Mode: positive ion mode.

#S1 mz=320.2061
67.0545;9% [C5H7+]
81.0699;58% [C6H9+]
95.0854;3%
123.1166;100% [C9H15+]
124.1200;4%
179.1428;2%
183.1378;9% [C11H19O2+]
243.1587;11% [C13H23O4+ loss of C2H7NO2]
Interpretation: Composition C15H30NO6+; not identified further. (p = 1.00). It comes off at 315 s.

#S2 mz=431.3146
81.0699;15% [C6H9+]
85.0284;28% [C4H5O2+]
89.0596;14%
93.0699;9% [C7H9+]
95.0854;18% [C7H11+]
105.0698;10% [C8H9+]
107.0854;14% [C8H11+]
109.1010;15% [C8H13+]
119.0854;11% [C9H11+]
121.1010;12%
133.0647;83% [C9H9O+]
133.0854;9%
133.1010;10%
138.0548;24%
145.1009;20% [C11H13+]
147.1167;10% [C11H15+]
148.0037;15%
159.1166;13% [C12H15+]
171.1490;13%
337.2519;9% [C24H33O+ loss of C3H10O3]
385.1357;24%
395.2950;20% [C27H39O2+ loss of 2 H2O]
403.1460;93%
404.1496;12%
413.3049;100% [C27H41O3+ loss of H2O]
414.3082;14%
421.1562;9%
431.3205;29% [C27H43O4+ precursor]
Interpretation: Composition C27H43O4+; not identified further. (p = 1.00). It comes off at 316 s.

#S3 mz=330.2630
57.0703;3%
60.0812;9% [C3H10N+]
71.0857;4%
85.0284;100% [C4H5O2+]
85.1012;4% [C6H13+]
95.0854;2%
130.0497;3%
188.0703;3%
271.1899;11% [C15H27O4+ loss of C3H9N]
330.2634;39% [C18H36NO4+ precursor]
Interpretation: Level 3: CAR 11:0 | C18H35NO4 | [M+H]+. It comes off at 315 s.

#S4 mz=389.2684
81.0699;35% [C6H9+]
85.0284;14% [C4H5O2+]
89.0596;50%
93.0697;23% [C7H9+]
95.0855;31% [C7H11+]
97.0647;100% [C6H9O+]
105.0697;16% [C8H9+]
107.0853;23% [C8H11+]
109.0648;21% [C7H9O+]
109.1010;16% [C8H13+]
119.0854;20% [C9H11+]
121.1011;28%
123.1166;16% [C9H15+]
133.0858;28%
133.1010;28%
135.1168;31% [C10H15+]
147.1168;22% [C11H15+]
149.0961;13% [C10H13O+]
159.1167;22% [C12H15+]
175.1480;37% [C13H19+]
177.1275;37% [C12H17O+]
193.1588;12% [C13H21O+]
253.1775;12%
335.2364;32% [C24H31O+ loss of 3 H2O]
353.2476;59% [C24H33O2+ loss of 2 H2O]
370.2836;17%
371.2577;36% [C24H35O3+ loss of H2O]
389.2698;70% [C24H37O4+ precursor]
Interpretation: Composition C24H37O4+; not identified further. (p = 0.99). It comes off at 315 s.

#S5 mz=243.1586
57.0703;3%
67.0545;13% [C5H7+]
79.0543;3%
81.0699;100% [C6H9+]
82.0732;2%
95.0854;6% [C7H11+]
123.1166;73% [C9H15+]
124.1200;3%
Interpretation: Ion C13H23O4+, likely [M+H]+ of C13H22O4; structure open. (p = 0.94). It comes off at 315 s.

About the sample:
Organism: Homo sapiens
Acquired on: Q Exactive
Study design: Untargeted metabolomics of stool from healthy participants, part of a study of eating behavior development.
Run details: clinical group: healthy; extract: ethanol-water (9:1); material: stool; method: C18 RP-UHPLC, Q Exactive, positive mode
Data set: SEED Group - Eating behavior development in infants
Tags: Metabolomics
Repository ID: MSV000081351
